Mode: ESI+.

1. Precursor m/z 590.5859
590.584 (100, precursor), 264.267 (44), 250.251 (32), 572.545 (12), 572.577 (12, C39H74NO+ (loss of H2O)), 572.596 (12), 264.284 (8), 58.890 (4)
Call: Level 4: C39H76NO2+. RT = 494 s

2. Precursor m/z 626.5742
591.534 (100, C38H71O4+ (loss of H2O + NH3)), 616.602 (59), 616.174 (34), 626.571 (34, precursor), 327.288 (27, C20H39O3+), 339.291 (19, C21H39O3+), 557.163 (18), 325.273 (16, C20H37O3+), 341.304 (15, C21H41O3+), 313.269 (12), 250.252 (11, C17H32N+), 616.199 (10), 264.267 (7), 593.597 (7)
Call: Level 3: DG 35:1 | C38H72O5 | [M+NH4]+. RT = 494 s

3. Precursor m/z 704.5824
704.580 (100, precursor), 407.314 (34, C25H43O4+), 599.501 (26, C39H67O4+), 409.330 (13, C25H45O4+), 666.567 (13, C40H76NO6+ (loss of C3H2)), 687.554 (12, C43H75O6+ (loss of NH3)), 405.299 (11, C25H41O4+), 666.634 (8), 648.625 (4), 692.663 (3), 561.490 (3, C36H65O4+), 261.220 (3, C18H29O+), 369.299 (2, C22H41O4+), 263.234 (2)
Call: Ion formula C43H78NO6+; adduct and structure open. Class: Glycerolipids. Confidence 0.99. RT = 495 s

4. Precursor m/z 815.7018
815.696 (100, precursor), 184.073 (40), 797.688 (9, C47H94N2O5P+ (loss of H2O)), 813.120 (5), 704.583 (1)
Call: sphingomyelin; SM 42:1;O2; C47H95N2O6P; [M+H]+. Sum composition; the individual chains are not resolved. RT = 495 s

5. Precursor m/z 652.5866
652.584 (100), 617.552 (95, C40H73O4+ (loss of H2O + NH3)), 634.639 (53), 355.321 (29, C22H43O3+), 647.565 (28), 337.275 (26, C21H37O3+), 353.305 (17, C22H41O3+), 339.290 (15, C21H39O3+), 634.510 (15), 616.610 (13), 265.271 (12), 341.306 (10, C21H41O3+), 264.268 (10, C18H34N+), 629.554 (10)
Call: Fragments are those of a diacylglycerol. Mass fits DG 37:2, C40H74O5, as [M+NH4]+. Sum composition; the individual chains are not resolved. RT = 498 s

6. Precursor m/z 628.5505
628.551 (100, precursor), 355.284 (85, C21H39O4+), 579.534 (60), 523.472 (38, C33H63O4+), 383.316 (31, C23H43O4+), 341.305 (28, C21H41O3+), 313.274 (25, C19H37O3+), 551.503 (18, C35H67O4+ (loss of C2H7NO2)), 614.571 (9), 239.237 (4, C16H31O+)
Call: Ion formula C37H74NO6+; adduct and structure open. Class: Glycerolipids. Confidence 0.92. RT = 499 s

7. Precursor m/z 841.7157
841.716 (100, precursor), 794.688 (30), 184.073 (23), 632.634 (17, C42H82NO2+), 264.269 (12, C18H34N+), 812.698 (7), 614.623 (5, C42H80NO+), 783.573 (3), 616.639 (2, C42H82NO+), 782.607 (2), 282.278 (1, C18H36NO+), 823.710 (1), 602.620 (1), 650.645 (1)
Call: SM 44:2;O2, C49H97N2O6P, [M+H]+; sphingomyelin by its class-specific fragments. Sum composition; the individual chains are not resolved. RT = 500 s

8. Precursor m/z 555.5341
537.522 (100, C35H69O3+ (loss of H2O)), 313.273 (47, C19H37O3+), 555.536 (12, precursor)
Call: Ion formula C35H71O4+; adduct and structure open. Class: Glycerolipids. Confidence 1.00. RT = 501 s

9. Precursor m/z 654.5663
381.299 (100, C23H41O4+), 654.565 (90, precursor), 549.487 (82, C35H65O4+), 383.316 (53, C23H43O4+), 355.285 (35, C21H39O4+), 577.519 (26, C37H69O4+ (loss of C2H7NO2)), 409.331 (14, C25H45O4+), 632.634 (6), 637.539 (4), 239.237 (3)
Call: Ion formula C39H76NO6+; adduct and structure open. Class: Glycerolipids. Confidence 0.99. RT = 502 s

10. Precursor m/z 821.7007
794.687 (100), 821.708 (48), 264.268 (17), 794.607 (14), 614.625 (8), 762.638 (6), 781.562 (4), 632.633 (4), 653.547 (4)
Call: Unknown. RT = 503 s

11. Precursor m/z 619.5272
619.528 (100, precursor), 579.536 (88, C37H71O4+ (loss of HNaO)), 616.176 (15), 581.545 (12), 616.586 (8), 549.483 (6, C33H66NaO4+ (loss of C4H6O)), 341.307 (6, C21H41O3+), 342.307 (3), 557.160 (3), 313.273 (3)
Call: Tentative composition C37H72NaO5+. RT = 504 s

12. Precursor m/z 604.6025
604.602 (100, precursor), 264.268 (45, C18H34N+), 586.591 (8, C40H76NO+ (loss of H2O)), 282.278 (7, C18H36NO+), 252.268 (4, C17H34N+), 563.541 (4), 371.053 (4), 581.545 (2), 574.591 (2, C39H76NO+ (loss of CH2O))
Call: Ion formula C40H78NO2+; adduct and structure open. Class: Sphingolipids. Confidence 0.99. RT = 507 s

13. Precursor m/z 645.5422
645.543 (100, precursor), 605.550 (60), 341.305 (16, C21H41O3+), 339.289 (14), 640.581 (11), 623.563 (2)
Call: Likely formula C39H74O5 ([M+Na]+, ion C39H74NaO5+). Class: Glycerolipids. Confidence 0.98. RT = 508 s

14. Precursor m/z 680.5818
575.501 (100, C37H67O4+), 407.314 (97, C25H43O4+), 680.580 (75, precursor), 383.314 (73, C23H43O4+), 409.330 (12, C25H45O4+), 381.299 (10, C23H41O4+), 263.237 (10, C18H31O+), 379.283 (6, C23H39O4+), 645.544 (6, C41H73O5+ (loss of H2O + NH3)), 672.608 (5), 603.534 (4, C39H71O4+ (loss of C2H7NO2)), 663.555 (4)
Call: Likely formula C41H74O6 ([M+NH4]+, ion C41H78NO6+). Class: Glycerolipids. Confidence 1.00. RT = 508 s

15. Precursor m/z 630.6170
630.618 (100, precursor), 264.269 (37, C18H34N+), 604.604 (15, C40H78NO2+ (loss of C2H2)), 612.607 (8, C42H78NO+ (loss of H2O)), 282.280 (6, C18H36NO+), 252.268 (3, C17H34N+), 262.253 (2, C18H32N+), 622.613 (2), 600.604 (2, C41H78NO+ (loss of CH2O)), 586.592 (2, C40H76NO+ (loss of C2H4O)), 628.622 (1)
Call: Ion formula C42H80NO2+; adduct and structure open. Class: Sphingolipids. Confidence 1.00. RT = 509 s

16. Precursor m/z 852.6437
711.628 (100, C47H83O4+), 793.626 (94), 758.221 (58), 771.616 (44), 669.634 (34), 771.519 (10), 425.398 (9, C27H53O3+), 792.620 (8), 668.633 (7, C45H82NO2+), 503.107 (5), 850.000 (4), 616.174 (4), 429.084 (3), 184.072 (3)
Call: Lipid: PE 44:4 (C49H90NO8P, [M+H]+). Only the total of carbons and double bonds is known. RT = 513 s

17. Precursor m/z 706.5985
706.598 (100, precursor), 601.519 (62, C39H69O4+), 407.316 (57, C25H43O4+), 409.332 (49, C25H45O4+), 689.572 (10, C43H77O6+ (loss of NH3)), 263.237 (3, C18H31O+), 573.488 (3, C37H65O4+), 433.332 (2)
Call: Ion formula C43H80NO6+; adduct and structure open. Class: Glycerolipids. Confidence 1.00. RT = 514 s

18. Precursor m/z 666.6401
618.620 (100, C41H80NO2+ (loss of CH4O2)), 264.269 (85, C18H34N+), 648.627 (34, C42H82NO3+ (loss of H2O)), 282.279 (13, C18H36NO+), 666.635 (12, precursor), 600.607 (11), 252.268 (10, C17H34N+), 630.617 (7, C42H80NO2+ (loss of 2 H2O)), 588.607 (3)
Call: Level 3: C42H83NO4 | [M+H]+ | Cer 42:1;O3 or isomer. Only the total of carbons and double bonds is known. Class: ceramide. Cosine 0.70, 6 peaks. RT = 519 s

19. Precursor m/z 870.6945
870.696 (100, precursor), 832.687 (18), 832.581 (15), 184.073 (14), 797.640 (2, C47H90O7P+ (loss of C3H7NO)), 649.512 (1), 773.509 (1), 575.499 (1), 812.617 (1, C46H87NO8P+ (loss of C4H10)), 832.199 (1), 867.945 (1), 853.692 (1), 815.689 (1), 852.727 (1)
Call: Lipid: PC 42:2 (C50H96NO8P, [M+H]+). Only the total of carbons and double bonds is known. RT = 525 s

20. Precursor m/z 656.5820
383.316 (100, C23H43O4+), 656.582 (75, precursor), 551.503 (67, C35H67O4+), 355.285 (5, C21H39O4+), 239.237 (3)
Call: Ion formula C39H78NO6+; adduct and structure open. Class: Glycerolipids. Confidence 0.99. RT = 527 s

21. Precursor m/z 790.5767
790.566 (100, precursor), 727.568 (25), 184.073 (24), 756.558 (14), 756.610 (11), 772.550 (7), 411.347 (4, C25H47O4+), 649.521 (3, C43H69O4+), 605.551 (2, C39H73O4+), 756.693 (2), 455.313 (1), 732.558 (1), 185.075 (1), 695.530 (1)
Call: Lipid: PC O-38:7 (C46H80NO7P, [M+H]+). RT = 530 s

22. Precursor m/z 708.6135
708.616 (100, precursor), 409.331 (76, C25H45O4+), 575.502 (54, C37H67O4+), 603.534 (49, C39H71O4+), 435.346 (48, C27H47O4+), 411.346 (35, C25H47O4+), 59.064 (11), 623.503 (9), 599.503 (6), 632.633 (5), 691.586 (4, C43H79O6+ (loss of NH3)), 437.363 (4, C27H49O4+), 263.236 (3, C18H31O+), 407.316 (3, C25H43O4+)
Call: triacylglycerol; TG 40:2; C43H78O6; [M+NH4]+. RT = 532 s

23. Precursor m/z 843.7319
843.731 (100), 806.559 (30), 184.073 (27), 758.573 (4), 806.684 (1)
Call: Fragments are those of a sphingomyelin. Mass fits SM 44:1;O2, C49H99N2O6P, as [M+H]+. RT = 533 s

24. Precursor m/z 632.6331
632.633 (100, precursor), 264.269 (48, C18H34N+), 614.623 (14, C42H80NO+ (loss of H2O)), 282.279 (8, C18H36NO+), 252.268 (4, C17H34N+), 602.622 (3, C41H80NO+ (loss of CH2O)), 575.503 (2), 368.388 (2), 630.634 (1)
Call: Ion formula C42H82NO2+; adduct and structure open. Class: Sphingolipids. Confidence 1.00. RT = 534 s

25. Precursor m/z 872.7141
872.713 (100, precursor), 184.073 (13), 775.653 (12), 672.624 (9), 775.549 (1), 869.952 (1), 575.503 (1, C37H67O4+)
Call: phosphatidylcholine; PC 42:1; C50H98NO8P; [M+H]+. RT = 537 s

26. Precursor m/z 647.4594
647.458 (100, precursor), 441.292 (12), 347.177 (6, C20H28O3P+), 591.395 (5, C38H56O3P+ (loss of C4H8)), 625.520 (4), 645.415 (4), 291.114 (3, C16H20O3P+), 385.229 (2), 147.116 (1, C11H15+), 235.051 (1, C12H12O3P+), 264.268 (1), 403.239 (1, C24H36O3P+), 535.332 (1, C34H48O3P+), 189.163 (1, C14H21+)
Call: Likely formula C42H63O3P ([M+H]+, ion C42H64O3P+). Class: Benzene and substituted derivatives. Confidence 0.93. RT = 539 s.
Structure candidates for C42H63O3P [M+H]+, most likely first: Irgafos 168, CC(C)(C)c1ccc(OP(Oc2ccc(C(C)(C)C)cc2C(C)(C)C)Oc2ccc(C(C)(C)C)cc2C(C)(C)C)c(C(C)(C)C)c1, p=40% | tris(3,5-ditert-butylphenyl) phosphite, CC(C)(C)c1cc(OP(Oc2cc(C(C)(C)C)cc(C(C)(C)C)c2)Oc2cc(C(C)(C)C)cc(C(C)(C)C)c2)cc(C(C)(C)C)c1, p=3% | other, p=57%

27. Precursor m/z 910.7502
910.742 (100, precursor), 623.502 (27, C39H68NaO4+), 893.725 (12, C55H98NaO7+ (loss of NH3)), 549.488 (9), 589.483 (7), 599.504 (6), 875.718 (5), 613.484 (5), 637.484 (4, C39H66NaO5+), 597.489 (4), 639.496 (2, C39H68NaO5+), 575.502 (2), 565.482 (2), 615.495 (2)
Call: Ion formula C55H101NNaO7+; adduct and structure open. This ion alone may not settle the call. Confidence 0.90. RT = 545 s

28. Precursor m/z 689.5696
689.569 (100, precursor), 579.532 (12), 684.612 (11), 411.346 (10), 383.316 (6, C23H43O4+), 551.503 (3), 601.514 (1, C37H70NaO4+ (loss of C4H8O2)), 433.327 (1, C25H46NaO4+), 405.296 (1, C23H42NaO4+), 687.390 (1)
Call: Likely formula C41H78O6 ([M+Na]+, ion C41H78NaO6+). Class: Glycerolipids. Confidence 0.92. RT = 550 s

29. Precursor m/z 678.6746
660.664 (100, C44H86NO2+ (loss of H2O)), 264.268 (40, C18H34N+), 678.676 (22, precursor), 642.655 (8, C44H84NO+ (loss of 2 H2O)), 282.279 (5, C18H36NO+), 252.269 (3)
Call: Cer 18:1;O2/26:0, C44H87NO3, [M+H]+; ceramide by its class-specific fragments. RT = 556 s

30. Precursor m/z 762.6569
762.660 (100, precursor), 465.394 (20, C29H53O4+), 601.519 (15, C39H69O4+), 463.378 (14, C29H51O4+), 489.393 (13, C31H53O4+), 575.503 (11, C37H67O4+), 573.488 (8, C37H65O4+), 491.409 (7, C31H55O4+), 660.663 (5, C44H86NO2+), 745.634 (5, C47H85O6+ (loss of NH3)), 467.409 (4, C29H55O4+), 629.548 (3, C41H73O4+), 547.471 (3, C35H63O4+), 517.425 (2, C33H57O4+)
Call: Ion formula C47H88NO6+; adduct and structure open. Class: Glycerolipids. Confidence 1.00. RT = 557 s

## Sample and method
Source: Rattus norvegicus
Preparation in this study: Lipid extraction from supraspinatus muscle.
Health: rotator cuff tear
Material: supraspinatus muscle
Time: 30 days after surgery
Setting: left shoulder
Project: Metabolomics Workbench ST000666 - GNPS - Rat Rotator Cuff Lipidomics
